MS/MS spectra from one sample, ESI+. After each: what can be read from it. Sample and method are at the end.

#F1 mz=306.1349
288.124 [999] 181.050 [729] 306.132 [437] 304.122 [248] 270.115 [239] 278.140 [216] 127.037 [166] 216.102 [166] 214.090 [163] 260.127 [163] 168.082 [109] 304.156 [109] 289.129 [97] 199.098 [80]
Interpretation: Best ion formula, uncertain: C16H20NO5+. Retention time: 255 s.

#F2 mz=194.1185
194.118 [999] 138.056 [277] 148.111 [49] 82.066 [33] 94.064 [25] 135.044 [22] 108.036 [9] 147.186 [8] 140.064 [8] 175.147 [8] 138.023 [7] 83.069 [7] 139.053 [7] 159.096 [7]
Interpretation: Ion formula C11H16NO2+; adduct and structure open. Possibly formed in the source. Retention time: 288 s.

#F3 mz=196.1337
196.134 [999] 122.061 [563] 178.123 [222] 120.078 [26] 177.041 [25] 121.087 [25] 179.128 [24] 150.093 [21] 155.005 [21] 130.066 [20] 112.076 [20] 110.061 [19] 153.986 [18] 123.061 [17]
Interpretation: Ion formula C11H18NO2+; adduct and structure open. Retention time: 221 s.

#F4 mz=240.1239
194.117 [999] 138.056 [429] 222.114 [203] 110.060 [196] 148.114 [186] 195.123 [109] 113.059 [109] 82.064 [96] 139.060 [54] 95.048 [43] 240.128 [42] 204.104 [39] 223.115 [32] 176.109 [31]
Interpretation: C12H18NO4+; most likely C12H17NO4 as [M+H]+. No structure assigned. Retention time: 286 s.

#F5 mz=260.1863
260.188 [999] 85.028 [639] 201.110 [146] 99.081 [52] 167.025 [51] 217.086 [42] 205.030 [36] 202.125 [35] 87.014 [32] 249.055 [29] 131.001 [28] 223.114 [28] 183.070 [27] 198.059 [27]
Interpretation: Ion formula C13H26NO4+; adduct and structure open. Retention time: 240 s.

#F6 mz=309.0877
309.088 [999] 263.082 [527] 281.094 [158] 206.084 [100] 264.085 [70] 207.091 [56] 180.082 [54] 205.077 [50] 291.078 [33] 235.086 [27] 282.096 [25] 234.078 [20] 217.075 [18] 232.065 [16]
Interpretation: C17H13N2O4+; most likely C17H12N2O4 as [M+H]+. No structure assigned. Likely class: Harmala alkaloids. Retention time: 303 s.
Ranked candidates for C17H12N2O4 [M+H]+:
  Flazin, O=C(O)c1cc2c([nH]c3ccccc32)c(-c2ccc(CO)o2)n1, p=0.50
  not listed, p=0.50

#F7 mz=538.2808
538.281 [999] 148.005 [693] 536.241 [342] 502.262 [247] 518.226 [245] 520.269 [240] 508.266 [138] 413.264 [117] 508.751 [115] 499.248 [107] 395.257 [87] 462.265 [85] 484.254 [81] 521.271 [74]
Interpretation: C26H45NNaO7S+; most likely C26H45NO7S as [M+Na]+. No structure assigned. Likely class: Steroids and steroid derivatives. Retention time: 304 s.

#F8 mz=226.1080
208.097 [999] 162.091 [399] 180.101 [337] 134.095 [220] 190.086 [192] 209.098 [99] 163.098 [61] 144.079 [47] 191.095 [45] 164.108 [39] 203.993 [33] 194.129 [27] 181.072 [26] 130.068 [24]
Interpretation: C11H16NO4+; most likely C11H15NO4 as [M+H]+. No structure assigned. Retention time: 253 s.

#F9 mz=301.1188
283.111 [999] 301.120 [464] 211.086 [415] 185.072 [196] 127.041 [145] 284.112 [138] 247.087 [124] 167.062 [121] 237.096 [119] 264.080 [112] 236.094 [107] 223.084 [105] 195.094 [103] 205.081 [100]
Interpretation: C16H17N2O4+; most likely C16H16N2O4 as [M+H]+. No structure assigned. Retention time: 223 s.
Ranked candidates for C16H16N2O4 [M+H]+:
  NPPB, O=C(O)c1cc([N+](=O)[O-])ccc1NCCCc1ccccc1, p=0.25
  3,4,5-trihydroxy-1-(9H-pyrido[3,4-b]indol-1-yl)pentan-1-one, O=C(CC(O)C(O)CO)c1nccc2c1[nH]c1ccccc12, p=0.05
  not listed, p=0.70

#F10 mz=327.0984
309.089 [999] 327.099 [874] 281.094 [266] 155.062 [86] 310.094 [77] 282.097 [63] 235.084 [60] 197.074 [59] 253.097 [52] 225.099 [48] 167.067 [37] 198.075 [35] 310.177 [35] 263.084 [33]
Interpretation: C17H15N2O5+; most likely C17H14N2O5 as [M+H]+. No structure assigned. Retention time: 315 s.

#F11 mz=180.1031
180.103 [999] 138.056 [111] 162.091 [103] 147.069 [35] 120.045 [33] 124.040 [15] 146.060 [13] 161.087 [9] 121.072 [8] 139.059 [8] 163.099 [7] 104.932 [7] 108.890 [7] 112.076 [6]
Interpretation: C10H14NO2+; most likely C10H13NO2 as [M+H]+. No structure assigned. Retention time: 313 s.

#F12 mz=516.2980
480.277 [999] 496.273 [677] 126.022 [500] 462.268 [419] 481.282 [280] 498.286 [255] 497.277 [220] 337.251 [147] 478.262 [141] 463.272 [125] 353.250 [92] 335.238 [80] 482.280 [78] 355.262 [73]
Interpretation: Ion formula C26H46NO7S+; adduct and structure open. Likely class: Steroids and steroid derivatives. Retention time: 317 s.

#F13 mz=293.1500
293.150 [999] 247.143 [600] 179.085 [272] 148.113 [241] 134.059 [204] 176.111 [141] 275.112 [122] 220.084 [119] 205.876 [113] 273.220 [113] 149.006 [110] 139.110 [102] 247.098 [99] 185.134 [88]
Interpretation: C15H21N2O4+; most likely C15H20N2O4 as [M+H]+. No structure assigned. Retention time: 326 s.

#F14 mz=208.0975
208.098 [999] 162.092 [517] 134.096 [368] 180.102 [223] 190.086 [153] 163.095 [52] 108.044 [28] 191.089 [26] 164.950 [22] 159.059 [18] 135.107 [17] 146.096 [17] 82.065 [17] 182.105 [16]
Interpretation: C11H14NO3+; most likely C11H13NO3 as [M+H]+. No structure assigned. Retention time: 300 s.

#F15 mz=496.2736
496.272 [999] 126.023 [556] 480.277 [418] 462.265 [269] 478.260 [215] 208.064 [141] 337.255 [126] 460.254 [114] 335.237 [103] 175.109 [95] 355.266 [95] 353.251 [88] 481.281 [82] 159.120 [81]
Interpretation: Ion formula C26H42NO6S+; adduct and structure open. Retention time: 317 s.

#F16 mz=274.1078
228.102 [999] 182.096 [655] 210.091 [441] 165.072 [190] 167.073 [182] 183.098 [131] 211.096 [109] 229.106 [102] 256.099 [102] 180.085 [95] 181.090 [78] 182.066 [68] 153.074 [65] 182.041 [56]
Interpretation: C15H16NO4+; most likely C15H15NO4 as [M+H]+. No structure assigned. Retention time: 298 s.

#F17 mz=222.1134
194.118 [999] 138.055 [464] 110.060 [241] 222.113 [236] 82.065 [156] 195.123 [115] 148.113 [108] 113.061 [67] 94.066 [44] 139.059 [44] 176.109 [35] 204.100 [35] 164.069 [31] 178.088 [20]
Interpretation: Ion formula C12H16NO3+; adduct and structure open. Retention time: 287 s.

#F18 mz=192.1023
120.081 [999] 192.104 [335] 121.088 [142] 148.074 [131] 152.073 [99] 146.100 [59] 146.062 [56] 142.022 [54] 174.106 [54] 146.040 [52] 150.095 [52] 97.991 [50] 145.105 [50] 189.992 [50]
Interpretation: Ion formula C11H14NO2+; adduct and structure open. Possibly formed in the source. Retention time: 244 s.

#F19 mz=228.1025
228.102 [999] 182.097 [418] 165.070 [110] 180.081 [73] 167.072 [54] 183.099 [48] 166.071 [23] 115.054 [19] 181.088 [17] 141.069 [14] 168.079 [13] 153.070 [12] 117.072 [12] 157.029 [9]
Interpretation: Ion formula C14H14NO2+; adduct and structure open. Retention time: 295 s.

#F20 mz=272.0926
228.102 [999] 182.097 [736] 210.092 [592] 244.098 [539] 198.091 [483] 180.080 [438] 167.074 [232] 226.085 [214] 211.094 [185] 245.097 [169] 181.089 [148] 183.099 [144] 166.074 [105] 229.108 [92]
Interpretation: Ion formula C15H14NO4+; adduct and structure open. Retention time: 294 s.

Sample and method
Organism or sample type: Mus musculus
MS platform: maXis
Study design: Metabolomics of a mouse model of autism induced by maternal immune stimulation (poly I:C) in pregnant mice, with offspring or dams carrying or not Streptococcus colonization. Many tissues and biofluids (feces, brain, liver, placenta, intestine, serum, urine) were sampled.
Treatment: saline, Streptococcus
Material: liver
Study: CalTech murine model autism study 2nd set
